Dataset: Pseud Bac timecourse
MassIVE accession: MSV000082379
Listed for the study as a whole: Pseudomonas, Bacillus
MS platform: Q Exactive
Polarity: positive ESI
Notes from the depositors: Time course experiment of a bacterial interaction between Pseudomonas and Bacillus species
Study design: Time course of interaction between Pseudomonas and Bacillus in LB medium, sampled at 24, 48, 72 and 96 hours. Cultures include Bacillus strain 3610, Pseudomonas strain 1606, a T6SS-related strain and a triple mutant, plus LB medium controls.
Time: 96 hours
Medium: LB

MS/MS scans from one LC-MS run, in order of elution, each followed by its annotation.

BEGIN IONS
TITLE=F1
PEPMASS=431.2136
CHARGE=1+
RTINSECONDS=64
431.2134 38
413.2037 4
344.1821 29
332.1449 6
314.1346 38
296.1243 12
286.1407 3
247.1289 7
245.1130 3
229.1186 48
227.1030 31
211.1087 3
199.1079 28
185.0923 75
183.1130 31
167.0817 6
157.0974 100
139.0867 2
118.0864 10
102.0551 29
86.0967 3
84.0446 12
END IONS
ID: Likely formula C18H30N4O8 ([M+H]+, ion C18H31N4O8+). Likely class: Polypeptides. (p = 0.98).
Peak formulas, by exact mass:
84.0446 = C4H6NO+
102.0551 = C4H8NO2+
118.0864 = C5H12NO2+
157.0974 = C7H13N2O2+
167.0817 = C8H11N2O2+
183.1130 = C9H15N2O2+
185.0923 = C8H13N2O3+
199.1079 = C9H15N2O3+
227.1030 = C10H15N2O4+
229.1186 = C10H17N2O4+
247.1289 = C10H19N2O5+
296.1243 = C13H18N3O5+
314.1346 = C13H20N3O6+
332.1449 = C13H22N3O7+ loss of C5H9NO
344.1821 = C15H26N3O6+ loss of C3H5NO2
413.2037 = C18H29N4O7+ loss of H2O
431.2134 = C18H31N4O8+ (precursor)
Ranked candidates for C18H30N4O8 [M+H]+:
CC(C)C(NC(=O)C(CCC(=O)O)NC(=O)C1CCCN1C(=O)C(N)CO)C(=O)O (in silico) 22%
other 78%

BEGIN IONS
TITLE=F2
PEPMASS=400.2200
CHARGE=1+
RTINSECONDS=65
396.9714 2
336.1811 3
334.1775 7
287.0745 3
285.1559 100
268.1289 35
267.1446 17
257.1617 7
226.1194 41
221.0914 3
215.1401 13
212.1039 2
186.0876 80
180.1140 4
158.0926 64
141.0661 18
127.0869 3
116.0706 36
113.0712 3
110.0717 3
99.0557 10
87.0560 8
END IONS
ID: Likely formula C17H29N5O6 ([M+H]+, ion C17H30N5O6+). Likely class: Carboxylic acids and derivatives. (p = 1.00).
Peak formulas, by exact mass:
87.0560 = C3H7N2O+
99.0557 = C4H7N2O+
116.0706 = C5H10NO2+
141.0661 = C6H9N2O2+
158.0926 = C6H12N3O2+
186.0876 = C7H12N3O3+
215.1401 = C10H19N2O3+
226.1194 = C10H16N3O3+
257.1617 = C11H21N4O3+
267.1446 = C12H19N4O3+
268.1289 = C12H18N3O4+
285.1559 = C12H21N4O4+

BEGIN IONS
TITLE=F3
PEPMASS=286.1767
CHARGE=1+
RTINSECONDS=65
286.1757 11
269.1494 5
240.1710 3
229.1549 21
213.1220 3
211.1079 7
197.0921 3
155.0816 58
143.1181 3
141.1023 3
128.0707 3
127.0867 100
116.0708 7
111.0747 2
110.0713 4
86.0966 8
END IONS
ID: Likely formula C13H23N3O4 ([M+H]+, ion C13H24N3O4+). Likely class: Polypeptides. (p = 0.98).
Peak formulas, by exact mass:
86.0966 = C5H12N+
110.0713 = C5H8N3+
116.0708 = C5H10NO2+
127.0867 = C6H11N2O+
155.0816 = C7H11N2O2+
211.1079 = C10H15N2O3+ loss of C3H9NO
229.1549 = C11H21N2O3+ loss of C2H3NO
269.1494 = C13H21N2O4+ loss of NH3
286.1757 = C13H24N3O4+ (precursor)
Ranked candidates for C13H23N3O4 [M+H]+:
Gly-Pro-Leu, CC(C)CC(NC(=O)C1CCCN1C(=O)CN)C(=O)O 23%
Gly-Pro-Ile, CCC(C)C(NC(=O)C1CCCN1C(=O)CN)C(=O)O 19%
other 58%

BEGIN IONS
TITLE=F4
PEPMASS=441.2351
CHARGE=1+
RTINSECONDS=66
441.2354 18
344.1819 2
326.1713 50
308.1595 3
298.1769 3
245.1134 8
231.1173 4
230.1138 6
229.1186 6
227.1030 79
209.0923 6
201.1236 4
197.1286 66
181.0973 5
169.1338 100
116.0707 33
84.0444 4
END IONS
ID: Likely formula C20H32N4O7 ([M+H]+, ion C20H33N4O7+). Likely class: Polypeptides. (p = 1.00).
Peak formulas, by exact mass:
84.0444 = C4H6NO+
116.0707 = C5H10NO2+
169.1338 = C9H17N2O+
181.0973 = C9H13N2O2+
197.1286 = C10H17N2O2+
209.0923 = C10H13N2O3+
227.1030 = C10H15N2O4+
229.1186 = C10H17N2O4+
230.1138 = C9H16N3O4+
231.1173 = C18H15+
245.1134 = C10H17N2O5+
326.1713 = C15H24N3O5+
441.2354 = C20H33N4O7+ (precursor)
Ranked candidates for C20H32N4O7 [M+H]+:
CC(C)C(NC(=O)C1CCCN1)C(=O)NC(CCC(=O)O)C(=O)N1CCCC1C(=O)O (in silico) 22%
other 78%

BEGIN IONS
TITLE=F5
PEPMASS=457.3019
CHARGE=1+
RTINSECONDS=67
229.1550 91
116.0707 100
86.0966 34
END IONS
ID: Ion formula C22H41N4O6+; adduct and structure open. Likely class: Carboxylic acids and derivatives. (p = 0.98).
Peak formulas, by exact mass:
86.0966 = C5H12N+
116.0707 = C5H10NO2+
229.1550 = C11H21N2O3+

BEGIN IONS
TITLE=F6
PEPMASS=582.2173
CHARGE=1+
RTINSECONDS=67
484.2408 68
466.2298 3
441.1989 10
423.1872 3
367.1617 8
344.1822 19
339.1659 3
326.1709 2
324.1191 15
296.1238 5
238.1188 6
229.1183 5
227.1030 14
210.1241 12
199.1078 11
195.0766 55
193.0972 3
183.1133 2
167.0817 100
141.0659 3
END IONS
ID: Likely formula C21H36N5O12P ([M+H]+, ion C21H37N5O12P+). (p = 0.93).
Peak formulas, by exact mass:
167.0817 = C8H11N2O2+
195.0766 = C9H11N2O3+
199.1078 = C9H15N2O3+
210.1241 = C10H16N3O2+
227.1030 = C10H15N2O4+
229.1183 = C10H17N2O4+
238.1188 = C11H16N3O3+
296.1238 = C13H18N3O5+
324.1191 = C14H18N3O6+
441.1989 = C19H29N4O8+
484.2408 = C21H34N5O8+ loss of H3PO4

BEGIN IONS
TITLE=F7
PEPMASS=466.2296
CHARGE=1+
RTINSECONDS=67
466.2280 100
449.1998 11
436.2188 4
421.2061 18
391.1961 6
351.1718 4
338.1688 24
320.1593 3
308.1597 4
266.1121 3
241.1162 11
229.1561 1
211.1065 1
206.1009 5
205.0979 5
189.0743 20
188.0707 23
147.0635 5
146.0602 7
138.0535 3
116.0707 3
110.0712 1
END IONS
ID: Likely formula C19H33N5O7 ([M+Na]+, ion C19H33N5NaO7+). (p = 0.98).
Peak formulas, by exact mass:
110.0712 = C5H8N3+
116.0707 = C5H10NO2+
146.0602 = C9H8NO+
147.0635 = C5H8N4Na+
188.0707 = C11H10NO2+
206.1009 = C7H13N5NaO+
229.1561 = C14H22NaO+
241.1162 = C9H18N2NaO4+
266.1121 = C10H17N3NaO4+
338.1688 = C14H25N3NaO5+
391.1961 = C17H28N4NaO5+ loss of C2H5NO2
421.2061 = C18H30N4NaO6+ loss of CH3NO
436.2188 = C18H31N5NaO6+ loss of CH2O
449.1998 = C19H30N4NaO7+ loss of NH3
466.2280 = C19H33N5NaO7+ (precursor)

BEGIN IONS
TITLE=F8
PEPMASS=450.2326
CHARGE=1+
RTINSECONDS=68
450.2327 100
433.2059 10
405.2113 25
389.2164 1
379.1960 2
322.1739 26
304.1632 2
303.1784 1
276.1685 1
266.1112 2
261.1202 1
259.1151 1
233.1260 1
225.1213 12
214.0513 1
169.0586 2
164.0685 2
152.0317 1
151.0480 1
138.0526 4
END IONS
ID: Likely formula C19H33N5O6 ([M+Na]+, ion C19H33N5NaO6+). Likely class: Polypeptides. (p = 0.99).
Peak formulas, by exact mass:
138.0526 = C5H9NNaO2+
152.0317 = C5H7NNaO3+
164.0685 = C7H11NNaO2+
169.0586 = C5H10N2NaO3+
225.1213 = C9H18N2NaO3+
266.1112 = C10H17N3NaO4+
276.1685 = C13H23N3NaO2+
304.1632 = C14H23N3NaO3+
322.1739 = C14H25N3NaO4+
379.1960 = C16H28N4NaO5+ loss of C3H5NO
405.2113 = C18H30N4NaO5+ loss of CH3NO
433.2059 = C19H30N4NaO6+ loss of NH3
450.2327 = C19H33N5NaO6+ (precursor)
Ranked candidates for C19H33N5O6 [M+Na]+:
CC(C)CC(NC(=O)C(C)N)C(=O)N1CCCC1C(=O)NC(CCC(N)=O)C(=O)O (in silico) 14%
CCC(C)C(NC(=O)C(C)N)C(=O)N1CCCC1C(=O)NC(CCC(N)=O)C(=O)O (in silico) 5%
other 81%

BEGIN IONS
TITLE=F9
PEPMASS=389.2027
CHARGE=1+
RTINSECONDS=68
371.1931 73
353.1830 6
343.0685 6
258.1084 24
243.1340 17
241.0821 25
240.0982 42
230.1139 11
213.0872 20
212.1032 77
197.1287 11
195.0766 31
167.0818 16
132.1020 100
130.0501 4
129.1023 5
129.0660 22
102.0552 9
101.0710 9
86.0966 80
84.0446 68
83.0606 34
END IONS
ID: Likely formula C16H28N4O7 ([M+H]+, ion C16H29N4O7+). Likely class: Carboxylic acids and derivatives. (p = 0.98).
Peak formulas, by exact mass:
83.0606 = C4H7N2+
84.0446 = C4H6NO+
86.0966 = C5H12N+
101.0710 = C4H9N2O+
102.0552 = C4H8NO2+
129.0660 = C5H9N2O2+
129.1023 = C6H13N2O+
130.0501 = C5H8NO3+
132.1020 = C6H14NO2+
167.0818 = C8H11N2O2+
195.0766 = C9H11N2O3+
197.1287 = C10H17N2O2+
212.1032 = C9H14N3O3+
213.0872 = C9H13N2O4+
230.1139 = C9H16N3O4+
240.0982 = C10H14N3O4+
241.0821 = C10H13N2O5+
243.1340 = C11H19N2O4+
258.1084 = C10H16N3O5+
353.1830 = C16H25N4O5+ loss of 2 H2O
371.1931 = C16H27N4O6+ loss of H2O
Ranked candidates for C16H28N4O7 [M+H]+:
Gln-Glu-Leu, CC(C)CC(NC(=O)C(CCC(=O)O)NC(=O)C(N)CCC(N)=O)C(=O)O 34%
Gln-Glu-Ile, CCC(C)C(NC(=O)C(CCC(=O)O)NC(=O)C(N)CCC(N)=O)C(=O)O 9%
Glu-Gln-Leu, CC(C)CC(NC(=O)C(CCC(N)=O)NC(=O)C(N)CCC(=O)O)C(=O)O 8%
other 49%

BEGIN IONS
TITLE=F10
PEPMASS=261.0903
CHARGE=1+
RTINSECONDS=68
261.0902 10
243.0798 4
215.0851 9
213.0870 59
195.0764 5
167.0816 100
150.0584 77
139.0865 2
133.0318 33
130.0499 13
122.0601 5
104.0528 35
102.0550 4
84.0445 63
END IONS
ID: [M+H]+, C10H16N2O4S, CSCCC(NC(=O)C1CCC(=O)N1)C(=O)O, PyroGlu-Met [level 2] No standard was run, so an isomer is possible. Compound class: Organic acids and derivatives / Carboxylic acids and derivatives.
Peak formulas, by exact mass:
84.0445 = C4H6NO+ (*C1CCC(=O)N1)
102.0550 = C4H8NO2+
104.0528 = C4H10NS+
122.0601 = C7H8NO+
130.0499 = C5H8NO3+
133.0318 = C5H9O2S+ (*C(CCSC)C(=O)O)
139.0865 = C7H11N2O+
150.0584 = C5H12NO2S+ (*NC(CCSC)C(=O)O)
167.0816 = C8H11N2O2+ loss of C2H6O2S
195.0764 = C9H11N2O3+ loss of CH6OS
213.0870 = C9H13N2O4+ loss of CH4S
215.0851 = C9H15N2O2S+ loss of CH2O2
243.0798 = C10H15N2O3S+ loss of H2O
261.0902 = C10H17N2O4S+ (precursor)

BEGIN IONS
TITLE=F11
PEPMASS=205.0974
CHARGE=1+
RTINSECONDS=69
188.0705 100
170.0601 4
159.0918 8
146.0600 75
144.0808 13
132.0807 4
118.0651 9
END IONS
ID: Level 2: Tryptophan | C11H12N2O2 | [M+H]+ | NC(Cc1c[nH]c2ccccc12)C(=O)O The spectrum does not separate it from O=C(O)CNCc1c[nH]c2ccccc12. Belongs to Organoheterocyclic compounds > Indoles and derivatives.
Peak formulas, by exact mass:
118.0651 = C8H8N+ loss of C3H5NO2
132.0807 = C9H10N+ loss of C2H3NO2
144.0808 = C10H10N+ loss of CH3NO2
146.0600 = C9H8NO+ loss of C2H5NO
159.0918 = C10H11N2+ loss of CH2O2
170.0601 = C11H8NO+ loss of H2O + NH3
188.0705 = C11H10NO2+ loss of NH3

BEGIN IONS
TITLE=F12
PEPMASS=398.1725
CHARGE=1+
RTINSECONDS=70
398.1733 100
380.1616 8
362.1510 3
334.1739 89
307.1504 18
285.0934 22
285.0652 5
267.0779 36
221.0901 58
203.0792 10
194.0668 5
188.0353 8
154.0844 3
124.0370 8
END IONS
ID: Likely formula C16H29N3O5S ([M+Na]+, ion C16H29N3NaO5S+). (p = 0.98).
Peak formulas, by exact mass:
124.0370 = C4H7NNaO2+
203.0792 = C9H12N2NaO2+
221.0901 = C9H14N2NaO3+
267.0779 = C10H16N2NaO3S+
334.1739 = C15H25N3NaO4+ loss of CH4OS
380.1616 = C16H27N3NaO4S+ loss of H2O
398.1733 = C16H29N3NaO5S+ (precursor)
Ranked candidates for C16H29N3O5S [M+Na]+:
CC(C)CC(NC(=O)C1CCCN1C(=O)C(N)CCS(C)=O)C(=O)O (in silico) 9%
CCC(C)C(NC(=O)C1CCCN1C(=O)C(N)CCS(C)=O)C(=O)O (in silico) 7%
other 84%
